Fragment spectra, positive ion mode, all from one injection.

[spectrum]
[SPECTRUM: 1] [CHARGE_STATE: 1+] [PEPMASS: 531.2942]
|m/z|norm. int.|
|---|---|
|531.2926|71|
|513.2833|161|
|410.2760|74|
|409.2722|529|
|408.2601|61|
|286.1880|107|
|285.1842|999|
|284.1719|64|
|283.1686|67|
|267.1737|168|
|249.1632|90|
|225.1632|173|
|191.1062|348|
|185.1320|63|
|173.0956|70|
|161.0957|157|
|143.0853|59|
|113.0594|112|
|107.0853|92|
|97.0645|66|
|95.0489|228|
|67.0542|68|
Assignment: Ion formula C30H43O8+; adduct and structure open. RT 364 s.
Peaks:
  531.2926 C30H43O8+ precursor
  513.2833 C30H41O7+ (H2O lost)
  409.2722 C27H37O3+ (C3H6O5 lost)
  285.1842 C19H25O2+
  283.1686 C19H23O2+
  267.1737 C19H23O+
  249.1632 C19H21+
  225.1632 C17H21+
  191.1062 C12H15O2+
  185.1320 C14H17+
  173.0956 C12H13O+
  161.0957 C11H13O+
  143.0853 C11H11+
  113.0594 C6H9O2+
  107.0853 C8H11+
  97.0645 C6H9O+
  95.0489 C6H7O+
  67.0542 C5H7+

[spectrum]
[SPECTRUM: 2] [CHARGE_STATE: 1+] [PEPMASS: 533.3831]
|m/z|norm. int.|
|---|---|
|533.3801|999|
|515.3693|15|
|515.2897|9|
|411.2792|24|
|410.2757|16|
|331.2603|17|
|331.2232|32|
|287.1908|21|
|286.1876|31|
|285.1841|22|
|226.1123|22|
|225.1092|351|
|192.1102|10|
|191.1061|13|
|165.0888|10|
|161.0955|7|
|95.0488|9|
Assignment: No confident match or formula. RT 364 s.

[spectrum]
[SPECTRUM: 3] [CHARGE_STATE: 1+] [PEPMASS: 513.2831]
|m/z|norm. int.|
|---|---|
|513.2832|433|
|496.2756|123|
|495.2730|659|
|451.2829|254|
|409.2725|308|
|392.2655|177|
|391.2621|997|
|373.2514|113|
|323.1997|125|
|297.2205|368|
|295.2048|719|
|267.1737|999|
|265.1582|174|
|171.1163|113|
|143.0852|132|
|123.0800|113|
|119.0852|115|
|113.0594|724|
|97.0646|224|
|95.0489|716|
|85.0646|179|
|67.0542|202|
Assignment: Ion formula C30H41O7+; adduct and structure open. RT 345 s.
Peaks:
  513.2832 C30H41O7+ precursor
  495.2730 C30H39O6+ (H2O lost)
  451.2829 C29H39O4+ (CH2O3 lost)
  409.2725 C27H37O3+ (C3H4O4 lost)
  391.2621 C27H35O2+ (C3H6O5 lost)
  373.2514 C27H33O+ (C3H8O6 lost)
  323.1997 C22H27O2+ (C8H14O5 lost)
  297.2205 C21H29O+
  295.2048 C21H27O+
  267.1737 C19H23O+
  265.1582 C19H21O+
  171.1163 C13H15+
  143.0852 C11H11+
  123.0800 C8H11O+
  119.0852 C9H11+
  113.0594 C6H9O2+
  97.0646 C6H9O+
  95.0489 C6H7O+
  85.0646 C5H9O+
  67.0542 C5H7+

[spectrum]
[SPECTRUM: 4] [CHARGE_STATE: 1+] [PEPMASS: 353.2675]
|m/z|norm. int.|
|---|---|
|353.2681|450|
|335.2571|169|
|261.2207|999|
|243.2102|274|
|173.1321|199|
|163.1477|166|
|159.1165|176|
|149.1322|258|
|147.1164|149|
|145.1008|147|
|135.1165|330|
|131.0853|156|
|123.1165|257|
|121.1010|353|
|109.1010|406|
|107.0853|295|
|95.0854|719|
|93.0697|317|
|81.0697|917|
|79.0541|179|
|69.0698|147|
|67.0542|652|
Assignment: Ion formula C21H37O4+; adduct and structure open. Likely class: Fatty Acyls. RT 351 s.
Peaks:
  353.2681 C21H37O4+ precursor
  335.2571 C21H35O3+ (H2O lost)
  261.2207 C18H29O+ (C3H8O3 lost)
  243.2102 C18H27+ (C3H10O4 lost)
  173.1321 C13H17+ (C8H20O4 lost)
  163.1477 C12H19+ (C9H18O4 lost)
  159.1165 C12H15+ (C9H22O4 lost)
  149.1322 C11H17+
  147.1164 C11H15+
  145.1008 C11H13+
  135.1165 C10H15+
  131.0853 C10H11+
  123.1165 C9H15+
  109.1010 C8H13+
  107.0853 C8H11+
  95.0854 C7H11+
  93.0697 C7H9+
  81.0697 C6H9+
  79.0541 C6H7+
  69.0698 C5H9+
  67.0542 C5H7+

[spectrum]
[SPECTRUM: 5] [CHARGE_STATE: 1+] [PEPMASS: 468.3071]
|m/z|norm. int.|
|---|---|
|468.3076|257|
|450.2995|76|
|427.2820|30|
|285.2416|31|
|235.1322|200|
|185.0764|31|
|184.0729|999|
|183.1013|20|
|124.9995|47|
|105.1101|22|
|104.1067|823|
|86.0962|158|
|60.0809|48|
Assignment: Lipid: LPC 14:0 (C22H46NO7P, [M+H]+). RT 351 s.
Peaks:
  468.3076 C22H47NO7P+ precursor
  235.1322 C14H19O3+
  184.0729 C5H15NO4P+
  124.9995 C2H6O4P+
  104.1067 C5H14NO+
  86.0962 C5H12N+
  60.0809 C3H10N+

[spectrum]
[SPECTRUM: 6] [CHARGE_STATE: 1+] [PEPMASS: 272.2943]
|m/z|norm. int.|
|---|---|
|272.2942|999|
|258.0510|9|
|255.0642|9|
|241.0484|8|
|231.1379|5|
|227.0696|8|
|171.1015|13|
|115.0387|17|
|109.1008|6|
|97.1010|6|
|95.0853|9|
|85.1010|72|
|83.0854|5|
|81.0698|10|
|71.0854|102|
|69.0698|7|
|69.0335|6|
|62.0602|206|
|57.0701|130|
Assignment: Likely formula C17H37NO ([M+H]+, ion C17H38NO+). RT 364 s.
Peaks:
  272.2942 C17H38NO+ precursor
  95.0853 C7H11+ (C10H27NO lost)
  85.1010 C6H13+ (C11H25NO lost)
  81.0698 C6H9+ (C11H29NO lost)
  71.0854 C5H11+
  62.0602 C2H8NO+
  57.0701 C4H9+
Possible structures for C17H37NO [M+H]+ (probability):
  0.12 CCCCCCCCCCCCCC(C)NCCO (in silico)
  0.10 2-pentadecoxyethanamine, CCCCCCCCCCCCCCCOCCN
  0.78 none of these

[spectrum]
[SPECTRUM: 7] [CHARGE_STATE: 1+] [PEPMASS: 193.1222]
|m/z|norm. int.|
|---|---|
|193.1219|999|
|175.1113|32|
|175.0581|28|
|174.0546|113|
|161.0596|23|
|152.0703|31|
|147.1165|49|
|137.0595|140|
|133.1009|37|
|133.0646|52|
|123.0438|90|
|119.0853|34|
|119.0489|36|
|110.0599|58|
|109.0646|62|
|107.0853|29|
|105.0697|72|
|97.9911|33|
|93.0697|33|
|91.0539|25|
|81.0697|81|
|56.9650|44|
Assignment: Ion formula C12H17O2+; adduct and structure open. RT 352 s.
Peaks:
  193.1219 C12H17O2+ precursor
  175.1113 C12H15O+ (H2O lost)
  147.1165 C11H15+ (CH2O2 lost)
  137.0595 C8H9O2+ (C4H8 lost)
  133.1009 C10H13+ (C2H4O2 lost)
  133.0646 C9H9O+ (C3H8O lost)
  123.0438 C7H7O2+ (C5H10 lost)
  119.0853 C9H11+ (C3H6O2 lost)
  119.0489 C8H7O+ (C4H10O lost)
  109.0646 C7H9O+ (C5H8O lost)
  107.0853 C8H11+ (C4H6O2 lost)
  105.0697 C8H9+ (C4H8O2 lost)
  93.0697 C7H9+ (C5H8O2 lost)
  91.0539 C7H7+ (C5H10O2 lost)
  81.0697 C6H9+ (C6H8O2 lost)
Possible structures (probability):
  0.05 2-oct-2-ynyl-2H-furan-5-one, CCCCCC#CCC1C=CC(=O)O1 as [M+H]+
  0.04 3-butyl-5,6-dihydro-4H-2-benzofuran-1-one, CCCCC1=C2CCCC=C2C(=O)O1 as [M+H]+
  0.03 Jasmonic acid, CCC=CCC1C(=O)CCC1CC(=O)O as [M+H-H2O]+
  0.88 none of these

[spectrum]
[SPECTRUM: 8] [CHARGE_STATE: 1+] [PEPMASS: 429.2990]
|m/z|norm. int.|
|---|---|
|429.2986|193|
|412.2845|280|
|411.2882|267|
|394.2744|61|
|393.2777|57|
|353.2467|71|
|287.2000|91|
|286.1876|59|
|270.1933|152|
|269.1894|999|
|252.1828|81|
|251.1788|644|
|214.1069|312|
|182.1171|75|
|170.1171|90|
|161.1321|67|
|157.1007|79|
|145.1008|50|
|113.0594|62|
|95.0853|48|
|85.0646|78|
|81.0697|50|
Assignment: Likely formula C27H40O4 ([M+H]+, ion C27H41O4+). Likely class: Steroids and steroid derivatives. RT 352 s.
Peaks:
  429.2986 C27H41O4+ precursor
  411.2882 C27H39O3+ (H2O lost)
  393.2777 C27H37O2+ (2 H2O lost)
  353.2467 C24H33O2+ (C3H8O2 lost)
  287.2000 C19H27O2+ (C8H14O2 lost)
  269.1894 C19H25O+ (C8H16O3 lost)
  251.1788 C19H23+ (C8H18O4 lost)
  161.1321 C12H17+
  157.1007 C12H13+
  145.1008 C11H13+
  113.0594 C6H9O2+
  95.0853 C7H11+
  85.0646 C5H9O+
  81.0697 C6H9+
Possible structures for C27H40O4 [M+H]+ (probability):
  0.11 Neoruscogenin, C=C1CCC2(OC1)OC1CC3C4CC=C5CC(O)CC(O)C5(C)C4CCC3(C)C1C2C
  0.89 none of these

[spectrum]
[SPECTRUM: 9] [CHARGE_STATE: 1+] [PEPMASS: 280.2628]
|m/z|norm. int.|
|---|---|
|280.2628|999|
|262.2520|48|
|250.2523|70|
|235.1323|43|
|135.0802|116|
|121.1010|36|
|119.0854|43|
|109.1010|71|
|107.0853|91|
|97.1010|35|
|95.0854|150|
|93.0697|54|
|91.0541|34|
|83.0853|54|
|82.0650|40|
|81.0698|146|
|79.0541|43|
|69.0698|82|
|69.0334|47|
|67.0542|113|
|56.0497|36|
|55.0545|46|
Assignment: Ion formula C18H34NO+; adduct and structure open. RT 351 s.
Peaks:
  280.2628 C18H34NO+ precursor
  262.2520 C18H32N+ (H2O lost)
  250.2523 C17H32N+ (CH2O lost)
  135.0802 C9H11O+ (C9H23N lost)
  119.0854 C9H11+ (C9H23NO lost)
  109.1010 C8H13+ (C10H21NO lost)
  107.0853 C8H11+ (C10H23NO lost)
  97.1010 C7H13+ (C11H21NO lost)
  95.0854 C7H11+ (C11H23NO lost)
  93.0697 C7H9+ (C11H25NO lost)
  91.0541 C7H7+ (C11H27NO lost)
  83.0853 C6H11+ (C12H23NO lost)
  82.0650 C5H8N+ (C13H26O lost)
  81.0698 C6H9+ (C12H25NO lost)
  79.0541 C6H7+
  69.0698 C5H9+
  69.0334 C4H5O+
  67.0542 C5H7+
  56.0497 C3H6N+
  55.0545 C4H7+

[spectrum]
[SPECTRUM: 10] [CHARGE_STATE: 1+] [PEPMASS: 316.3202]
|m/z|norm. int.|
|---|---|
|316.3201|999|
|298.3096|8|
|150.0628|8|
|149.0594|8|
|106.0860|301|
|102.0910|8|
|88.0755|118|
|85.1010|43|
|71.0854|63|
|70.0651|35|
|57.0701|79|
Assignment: Ion formula C19H42NO2+; adduct and structure open. RT 362 s.
Peaks:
  316.3201 C19H42NO2+ precursor
  85.1010 C6H13+
  71.0854 C5H11+
  57.0701 C4H9+

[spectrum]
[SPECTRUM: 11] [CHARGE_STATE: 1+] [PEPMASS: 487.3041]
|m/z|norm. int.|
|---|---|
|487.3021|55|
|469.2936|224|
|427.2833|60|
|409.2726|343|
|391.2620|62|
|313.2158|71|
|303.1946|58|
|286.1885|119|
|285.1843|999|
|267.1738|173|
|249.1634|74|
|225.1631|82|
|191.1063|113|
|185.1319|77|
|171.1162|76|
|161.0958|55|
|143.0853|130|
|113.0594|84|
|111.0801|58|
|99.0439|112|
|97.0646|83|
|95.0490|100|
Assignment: Ion formula C29H43O6+; adduct and structure open. RT 362 s.
Peaks:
  487.3021 C29H43O6+ precursor
  469.2936 C29H41O5+ (H2O lost)
  427.2833 C27H39O4+ (C2H4O2 lost)
  409.2726 C27H37O3+ (C2H6O3 lost)
  391.2620 C27H35O2+ (C2H8O4 lost)
  313.2158 C21H29O2+ (C8H14O4 lost)
  303.1946 C19H27O3+ (C10H16O3 lost)
  285.1843 C19H25O2+
  267.1738 C19H23O+
  249.1634 C19H21+
  225.1631 C17H21+
  191.1063 C12H15O2+
  185.1319 C14H17+
  171.1162 C13H15+
  161.0958 C11H13O+
  143.0853 C11H11+
  113.0594 C6H9O2+
  111.0801 C7H11O+
  99.0439 C5H7O2+
  97.0646 C6H9O+
  95.0490 C6H7O+

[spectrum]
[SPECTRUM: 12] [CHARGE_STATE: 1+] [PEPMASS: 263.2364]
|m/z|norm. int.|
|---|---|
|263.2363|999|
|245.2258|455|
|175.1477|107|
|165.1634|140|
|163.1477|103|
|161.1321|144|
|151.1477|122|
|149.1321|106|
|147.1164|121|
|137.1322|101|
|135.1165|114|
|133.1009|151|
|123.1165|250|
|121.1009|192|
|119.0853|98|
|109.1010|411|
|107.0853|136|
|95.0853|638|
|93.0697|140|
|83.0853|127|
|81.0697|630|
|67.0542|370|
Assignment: Ion formula C18H31O+; adduct and structure open. RT 362 s.
Peaks:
  263.2363 C18H31O+ precursor
  245.2258 C18H29+ (H2O lost)
  175.1477 C13H19+ (C5H12O lost)
  165.1634 C12H21+ (C6H10O lost)
  163.1477 C12H19+ (C6H12O lost)
  161.1321 C12H17+ (C6H14O lost)
  151.1477 C11H19+ (C7H12O lost)
  149.1321 C11H17+ (C7H14O lost)
  147.1164 C11H15+ (C7H16O lost)
  137.1322 C10H17+ (C8H14O lost)
  135.1165 C10H15+ (C8H16O lost)
  133.1009 C10H13+ (C8H18O lost)
  123.1165 C9H15+ (C9H16O lost)
  119.0853 C9H11+ (C9H20O lost)
  109.1010 C8H13+ (C10H18O lost)
  107.0853 C8H11+ (C10H20O lost)
  95.0853 C7H11+ (C11H20O lost)
  93.0697 C7H9+ (C11H22O lost)
  83.0853 C6H11+ (C12H20O lost)
  81.0697 C6H9+ (C12H22O lost)
  67.0542 C5H7+ (C13H24O lost)

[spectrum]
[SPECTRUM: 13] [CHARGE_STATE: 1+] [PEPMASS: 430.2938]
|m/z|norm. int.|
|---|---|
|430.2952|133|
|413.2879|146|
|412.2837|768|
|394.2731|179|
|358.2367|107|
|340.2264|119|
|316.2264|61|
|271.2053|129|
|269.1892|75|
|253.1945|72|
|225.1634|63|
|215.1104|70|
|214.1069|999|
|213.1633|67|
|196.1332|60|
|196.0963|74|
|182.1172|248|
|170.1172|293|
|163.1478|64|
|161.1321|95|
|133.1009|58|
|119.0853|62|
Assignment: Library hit: CCC(C)c1c(O)c(C(=O)C2C3C(C)CC(C)CC3C=CC2C2(C)OC2C)c(O)n1C; C26H39NO4; [M+H]+. A positional isomer or stereoisomer could give the same spectrum. RT 362 s.
Peaks:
  430.2952 C26H40NO4+ precursor
  412.2837 C26H38NO3+ (H2O lost)
  394.2731 C26H36NO2+ (2 H2O lost)
  358.2367 C22H32NO3+ (piece *C1C=CC2CC(C)CC(C)C2C1C(=O)c1c(O)c(C(C)CC)n(C)c1O)
  340.2264 C22H30NO2+ (C4H10O2 lost)
  316.2264 C20H30NO2+ (C6H10O2 lost)
  225.1634 C17H21+
  214.1069 C10H16NO4+
  213.1633 C16H21+
  196.1332 C11H18NO2+
  196.0963 C10H14NO3+ (piece *C(=O)c1c(O)c(C(C)CC)n(C)c1O)
  182.1172 C10H16NO2+
  170.1172 C9H16NO2+ (piece *c1c(O)c(C(C)CC)n(C)c1O)
  163.1478 C12H19+
  161.1321 C12H17+
  119.0853 C9H11+

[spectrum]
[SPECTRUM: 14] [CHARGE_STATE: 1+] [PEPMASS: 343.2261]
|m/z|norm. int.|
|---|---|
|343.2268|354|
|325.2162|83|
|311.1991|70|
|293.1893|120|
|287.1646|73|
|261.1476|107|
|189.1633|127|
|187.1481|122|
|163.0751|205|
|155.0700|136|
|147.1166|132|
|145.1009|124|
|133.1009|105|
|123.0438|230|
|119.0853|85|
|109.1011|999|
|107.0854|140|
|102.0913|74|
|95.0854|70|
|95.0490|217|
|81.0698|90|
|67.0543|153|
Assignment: Ion formula C22H31O3+; adduct and structure open. RT 343 s.
Peaks:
  343.2268 C22H31O3+ precursor
  325.2162 C22H29O2+ (H2O lost)
  311.1991 C21H27O2+ (CH4O lost)
  293.1893 C21H25O+ (CH6O2 lost)
  287.1646 C18H23O3+ (C4H8 lost)
  261.1476 C16H21O3+ (C6H10 lost)
  189.1633 C14H21+ (C8H10O3 lost)
  187.1481 C14H19+ (C8H12O3 lost)
  163.0751 C10H11O2+ (C12H20O lost)
  155.0700 C8H11O3+ (C14H20 lost)
  147.1166 C11H15+ (C11H16O3 lost)
  145.1009 C11H13+ (C11H18O3 lost)
  133.1009 C10H13+
  123.0438 C7H7O2+
  119.0853 C9H11+
  109.1011 C8H13+
  107.0854 C8H11+
  95.0854 C7H11+
  95.0490 C6H7O+
  81.0698 C6H9+
  67.0543 C5H7+

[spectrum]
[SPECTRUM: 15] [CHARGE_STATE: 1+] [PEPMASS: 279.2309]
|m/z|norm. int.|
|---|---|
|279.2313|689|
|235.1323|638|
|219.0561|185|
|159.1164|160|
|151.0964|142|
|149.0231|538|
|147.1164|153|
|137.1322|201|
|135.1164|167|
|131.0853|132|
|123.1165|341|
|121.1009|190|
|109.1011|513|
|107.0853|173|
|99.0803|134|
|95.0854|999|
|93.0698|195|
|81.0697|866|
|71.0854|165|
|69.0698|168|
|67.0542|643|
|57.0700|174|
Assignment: Ion formula C18H31O2+; adduct and structure open. RT 336 s.
Peaks:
  279.2313 C18H31O2+ precursor
  147.1164 C11H15+ (C7H16O2 lost)
  137.1322 C10H17+ (C8H14O2 lost)
  135.1164 C10H15+ (C8H16O2 lost)
  131.0853 C10H11+ (C8H20O2 lost)
  123.1165 C9H15+ (C9H16O2 lost)
  109.1011 C8H13+ (C10H18O2 lost)
  107.0853 C8H11+ (C10H20O2 lost)
  99.0803 C6H11O+ (C12H20O lost)
  95.0854 C7H11+ (C11H20O2 lost)
  93.0698 C7H9+ (C11H22O2 lost)
  81.0697 C6H9+ (C12H22O2 lost)
  71.0854 C5H11+
  69.0698 C5H9+
  67.0542 C5H7+
  57.0700 C4H9+

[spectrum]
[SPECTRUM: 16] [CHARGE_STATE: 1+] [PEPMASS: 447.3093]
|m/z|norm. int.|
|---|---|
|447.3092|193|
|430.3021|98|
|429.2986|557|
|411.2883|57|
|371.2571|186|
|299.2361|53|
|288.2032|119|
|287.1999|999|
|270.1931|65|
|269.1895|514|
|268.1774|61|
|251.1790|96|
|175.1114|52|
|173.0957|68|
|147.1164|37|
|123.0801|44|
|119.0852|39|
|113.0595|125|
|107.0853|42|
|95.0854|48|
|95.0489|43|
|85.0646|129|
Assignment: Ion formula C27H43O5+; adduct and structure open. Likely class: Steroids and steroid derivatives. RT 345 s.
Peaks:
  447.3092 C27H43O5+ precursor
  429.2986 C27H41O4+ (H2O lost)
  411.2883 C27H39O3+ (2 H2O lost)
  371.2571 C24H35O3+ (C3H8O2 lost)
  299.2361 C21H31O+ (C6H12O4 lost)
  287.1999 C19H27O2+ (C8H16O3 lost)
  269.1895 C19H25O+ (C8H18O4 lost)
  175.1114 C12H15O+
  173.0957 C12H13O+
  123.0801 C8H11O+
  113.0595 C6H9O2+
  107.0853 C8H11+
  95.0854 C7H11+
  95.0489 C6H7O+
  85.0646 C5H9O+

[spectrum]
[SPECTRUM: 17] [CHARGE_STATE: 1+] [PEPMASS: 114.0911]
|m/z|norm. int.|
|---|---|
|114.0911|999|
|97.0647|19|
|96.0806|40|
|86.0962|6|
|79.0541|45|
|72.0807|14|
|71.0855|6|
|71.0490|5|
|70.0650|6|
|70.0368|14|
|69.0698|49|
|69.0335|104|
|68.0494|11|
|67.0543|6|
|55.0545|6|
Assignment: Ion formula C6H12NO+; adduct and structure open. RT 359 s.
Peaks:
  114.0911 C6H12NO+ precursor
  97.0647 C6H9O+ (NH3 lost)
  96.0806 C6H10N+ (H2O lost)
  86.0962 C5H12N+ (CO lost)
  79.0541 C6H7+ (H2O + NH3 lost)
  72.0807 C4H10N+ (C2H2O lost)
  71.0855 C5H11+ (HNCO lost)
  71.0490 C4H7O+ (C2H5N lost)
  70.0650 C4H8N+ (C2H4O lost)
  69.0698 C5H9+ (CH3NO lost)
  69.0335 C4H5O+ (C2H7N lost)
  68.0494 C4H6N+ (C2H6O lost)
  67.0543 C5H7+ (CH5NO lost)
  55.0545 C4H7+ (C2H5NO lost)

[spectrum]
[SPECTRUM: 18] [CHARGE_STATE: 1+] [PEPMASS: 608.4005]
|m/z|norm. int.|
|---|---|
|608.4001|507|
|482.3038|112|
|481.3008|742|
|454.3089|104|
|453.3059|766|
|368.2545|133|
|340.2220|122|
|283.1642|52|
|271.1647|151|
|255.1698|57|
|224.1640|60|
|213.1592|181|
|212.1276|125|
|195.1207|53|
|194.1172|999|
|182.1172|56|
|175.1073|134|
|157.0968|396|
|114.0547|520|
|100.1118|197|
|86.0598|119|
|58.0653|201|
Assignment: Likely formula C31H53N5O7 ([M+H]+, ion C31H54N5O7+). RT 354 s.
Peaks:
  608.4001 C31H54N5O7+ precursor
  481.3008 C24H41N4O6+ (C7H13NO lost)
  453.3059 C23H41N4O5+ (C8H13NO2 lost)
  368.2545 C19H34N3O4+
  340.2220 C17H30N3O4+
  283.1642 C14H23N2O4+
  271.1647 C13H23N2O4+
  255.1698 C13H23N2O3+
  224.1640 C13H22NO2+
  213.1592 C11H21N2O2+
  212.1276 C11H18NO3+
  194.1172 C11H16NO2+
  182.1172 C10H16NO2+
  175.1073 C7H15N2O3+
  157.0968 C7H13N2O2+
  114.0547 C5H8NO2+
  100.1118 C6H14N+
  86.0598 C4H8NO+
  58.0653 C3H8N+
Possible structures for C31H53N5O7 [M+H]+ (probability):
  0.07 CCC(C)C1NC(=O)C2CCCN2C(=O)C(C(C)CC)OC(=O)CCNC(=O)C(C)N(C)C(=O)C(C(C)CC)N(C)C1=O
  0.06 CCC(C)C1N=C(O)C2CCCN2C(=O)C(CC(C)C)OC(=O)CCN=C(O)C(C)N(C)C(=O)C(C(C)CC)N(C)C1=O
  0.87 none of these

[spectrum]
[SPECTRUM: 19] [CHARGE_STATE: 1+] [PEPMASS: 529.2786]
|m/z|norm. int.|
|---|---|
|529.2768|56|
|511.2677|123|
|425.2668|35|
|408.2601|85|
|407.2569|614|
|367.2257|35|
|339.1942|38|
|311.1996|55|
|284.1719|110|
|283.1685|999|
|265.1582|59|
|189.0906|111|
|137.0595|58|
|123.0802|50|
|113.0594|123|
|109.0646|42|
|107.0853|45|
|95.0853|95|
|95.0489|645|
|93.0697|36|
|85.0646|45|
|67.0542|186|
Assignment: Ion formula C30H41O8+; adduct and structure open. Likely class: Steroids and steroid derivatives. RT 361 s.
Peaks:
  529.2768 C30H41O8+ precursor
  511.2677 C30H39O7+ (H2O lost)
  407.2569 C27H35O3+ (C3H6O5 lost)
  311.1996 C21H27O2+
  283.1685 C19H23O2+
  265.1582 C19H21O+
  189.0906 C12H13O2+
  137.0595 C8H9O2+
  123.0802 C8H11O+
  113.0594 C6H9O2+
  109.0646 C7H9O+
  107.0853 C8H11+
  95.0853 C7H11+
  95.0489 C6H7O+
  85.0646 C5H9O+
  67.0542 C5H7+

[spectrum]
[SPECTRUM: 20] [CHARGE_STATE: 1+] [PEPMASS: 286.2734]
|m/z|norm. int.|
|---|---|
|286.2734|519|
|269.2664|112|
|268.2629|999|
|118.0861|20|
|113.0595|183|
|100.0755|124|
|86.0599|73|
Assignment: Likely formula C17H35NO2 ([M+H]+, ion C17H36NO2+). RT 344 s.
Peaks:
  286.2734 C17H36NO2+ precursor
  268.2629 C17H34NO+ (H2O lost)
  113.0595 C6H9O2+ (C11H27N lost)
  100.0755 C5H10NO+ (C12H26O lost)
  86.0599 C4H8NO+

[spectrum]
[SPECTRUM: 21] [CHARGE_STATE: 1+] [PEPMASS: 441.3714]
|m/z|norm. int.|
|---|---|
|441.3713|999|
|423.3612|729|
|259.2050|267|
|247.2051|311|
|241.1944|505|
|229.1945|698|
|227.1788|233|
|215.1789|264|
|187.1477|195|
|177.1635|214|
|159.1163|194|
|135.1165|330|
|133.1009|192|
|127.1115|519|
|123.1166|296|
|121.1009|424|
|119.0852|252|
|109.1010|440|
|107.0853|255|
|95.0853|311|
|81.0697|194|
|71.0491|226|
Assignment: Ion formula C30H49O2+; adduct and structure open. RT 358 s.
Peaks:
  441.3713 C30H49O2+ precursor
  423.3612 C30H47O+ (H2O lost)
  259.2050 C18H27O+ (C12H22O lost)
  247.2051 C17H27O+ (C13H22O lost)
  241.1944 C18H25+
  229.1945 C17H25+
  227.1788 C17H23+
  215.1789 C16H23+
  187.1477 C14H19+
  177.1635 C13H21+
  159.1163 C12H15+
  135.1165 C10H15+
  133.1009 C10H13+
  127.1115 C8H15O+
  123.1166 C9H15+
  119.0852 C9H11+
  109.1010 C8H13+
  107.0853 C8H11+
  95.0853 C7H11+
  81.0697 C6H9+
  71.0491 C4H7O+

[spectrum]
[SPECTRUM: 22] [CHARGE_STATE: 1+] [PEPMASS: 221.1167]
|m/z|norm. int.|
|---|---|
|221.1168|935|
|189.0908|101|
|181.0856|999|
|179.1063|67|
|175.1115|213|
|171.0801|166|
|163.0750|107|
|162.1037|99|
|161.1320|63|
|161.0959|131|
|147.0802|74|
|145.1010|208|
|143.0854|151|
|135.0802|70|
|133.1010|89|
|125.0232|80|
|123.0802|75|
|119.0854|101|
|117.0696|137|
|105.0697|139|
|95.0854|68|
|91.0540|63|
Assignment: Ion formula C13H17O3+; adduct and structure open. RT 337 s.
Peaks:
  221.1168 C13H17O3+ precursor
  189.0908 C12H13O2+ (CH4O lost)
  181.0856 C10H13O3+ (C3H4 lost)
  179.1063 C11H15O2+ (C2H2O lost)
  175.1115 C12H15O+ (CH2O2 lost)
  171.0801 C12H11O+ (CH6O2 lost)
  163.0750 C10H11O2+ (C3H6O lost)
  161.0959 C11H13O+ (C2H4O2 lost)
  147.0802 C10H11O+ (C3H6O2 lost)
  145.1010 C11H13+ (C2H4O3 lost)
  143.0854 C11H11+ (C2H6O3 lost)
  135.0802 C9H11O+ (C4H6O2 lost)
  133.1010 C10H13+ (C3H4O3 lost)
  125.0232 C6H5O3+ (C7H12 lost)
  123.0802 C8H11O+ (C5H6O2 lost)
  119.0854 C9H11+ (C4H6O3 lost)
  117.0696 C9H9+ (C4H8O3 lost)
  105.0697 C8H9+ (C5H8O3 lost)
  95.0854 C7H11+ (C6H6O3 lost)
  91.0540 C7H7+ (C6H10O3 lost)

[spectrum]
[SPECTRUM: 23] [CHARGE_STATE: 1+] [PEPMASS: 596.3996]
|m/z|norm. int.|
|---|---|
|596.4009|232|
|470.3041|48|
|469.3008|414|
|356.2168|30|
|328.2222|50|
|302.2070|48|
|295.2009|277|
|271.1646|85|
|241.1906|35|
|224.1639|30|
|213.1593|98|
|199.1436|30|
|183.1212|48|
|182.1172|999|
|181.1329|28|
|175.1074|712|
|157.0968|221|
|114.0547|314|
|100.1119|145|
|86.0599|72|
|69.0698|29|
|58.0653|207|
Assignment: Likely formula C30H53N5O7 ([M+H]+, ion C30H54N5O7+). RT 353 s.
Peaks:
  596.4009 C30H54N5O7+ precursor
  469.3008 C23H41N4O6+ (C7H13NO lost)
  328.2222 C16H30N3O4+
  302.2070 C14H28N3O4+
  295.2009 C16H27N2O3+
  271.1646 C13H23N2O4+
  213.1593 C11H21N2O2+
  182.1172 C10H16NO2+
  175.1074 C7H15N2O3+
  157.0968 C7H13N2O2+
  114.0547 C5H8NO2+
  100.1119 C6H14N+
  86.0599 C4H8NO+
  58.0653 C3H8N+

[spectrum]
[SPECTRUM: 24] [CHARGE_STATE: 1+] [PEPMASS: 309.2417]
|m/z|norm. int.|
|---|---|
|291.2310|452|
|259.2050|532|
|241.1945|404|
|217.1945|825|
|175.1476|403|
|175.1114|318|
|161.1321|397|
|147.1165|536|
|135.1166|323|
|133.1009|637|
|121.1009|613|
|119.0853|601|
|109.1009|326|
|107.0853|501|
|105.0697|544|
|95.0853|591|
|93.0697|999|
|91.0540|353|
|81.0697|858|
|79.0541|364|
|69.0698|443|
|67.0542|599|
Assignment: Ion formula C19H33O3+; adduct and structure open. RT 366 s.
Peaks:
  291.2310 C19H31O2+ (H2O lost)
  259.2050 C18H27O+ (CH6O2 lost)
  241.1945 C18H25+ (CH8O3 lost)
  217.1945 C16H25+ (C3H8O3 lost)
  175.1476 C13H19+ (C6H14O3 lost)
  161.1321 C12H17+ (C7H16O3 lost)
  147.1165 C11H15+ (C8H18O3 lost)
  135.1166 C10H15+ (C9H18O3 lost)
  133.1009 C10H13+ (C9H20O3 lost)
  119.0853 C9H11+ (C10H22O3 lost)
  109.1009 C8H13+
  107.0853 C8H11+
  105.0697 C8H9+
  95.0853 C7H11+
  93.0697 C7H9+
  91.0540 C7H7+
  81.0697 C6H9+
  79.0541 C6H7+
  69.0698 C5H9+
  67.0542 C5H7+

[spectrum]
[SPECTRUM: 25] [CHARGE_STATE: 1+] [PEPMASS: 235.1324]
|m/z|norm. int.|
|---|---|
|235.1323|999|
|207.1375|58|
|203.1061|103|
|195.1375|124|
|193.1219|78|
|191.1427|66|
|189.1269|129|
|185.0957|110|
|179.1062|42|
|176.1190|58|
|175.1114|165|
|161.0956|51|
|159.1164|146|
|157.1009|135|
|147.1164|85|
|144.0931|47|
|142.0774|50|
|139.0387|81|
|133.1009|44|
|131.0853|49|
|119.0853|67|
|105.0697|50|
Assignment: Ion formula C14H19O3+; adduct and structure open. RT 361 s.
Peaks:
  235.1323 C14H19O3+ precursor
  207.1375 C13H19O2+ (CO lost)
  203.1061 C13H15O2+ (CH4O lost)
  193.1219 C12H17O2+ (C2H2O lost)
  191.1427 C13H19O+ (CO2 lost)
  189.1269 C13H17O+ (CH2O2 lost)
  185.0957 C13H13O+ (CH6O2 lost)
  179.1062 C11H15O2+ (C3H4O lost)
  176.1190 C12H16O+•
  175.1114 C12H15O+ (C2H4O2 lost)
  161.0956 C11H13O+ (C3H6O2 lost)
  159.1164 C12H15+ (C2H4O3 lost)
  157.1009 C12H13+ (C2H6O3 lost)
  147.1164 C11H15+ (C3H4O3 lost)
  144.0931 C11H12+•
  142.0774 C11H10+•
  139.0387 C7H7O3+ (C7H12 lost)
  133.1009 C10H13+ (C4H6O3 lost)
  131.0853 C10H11+ (C4H8O3 lost)
  119.0853 C9H11+ (C5H8O3 lost)
  105.0697 C8H9+ (C6H10O3 lost)

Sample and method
Organism or sample type: Alternaria
Acquired on: Q Exactive
Preparation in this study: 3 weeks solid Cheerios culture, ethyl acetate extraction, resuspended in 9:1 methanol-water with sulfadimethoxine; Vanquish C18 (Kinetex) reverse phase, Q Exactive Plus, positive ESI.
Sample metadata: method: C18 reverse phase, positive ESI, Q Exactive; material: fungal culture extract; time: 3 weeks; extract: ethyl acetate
Dataset: Chemical and Genetic Fungal Diversity
Accession: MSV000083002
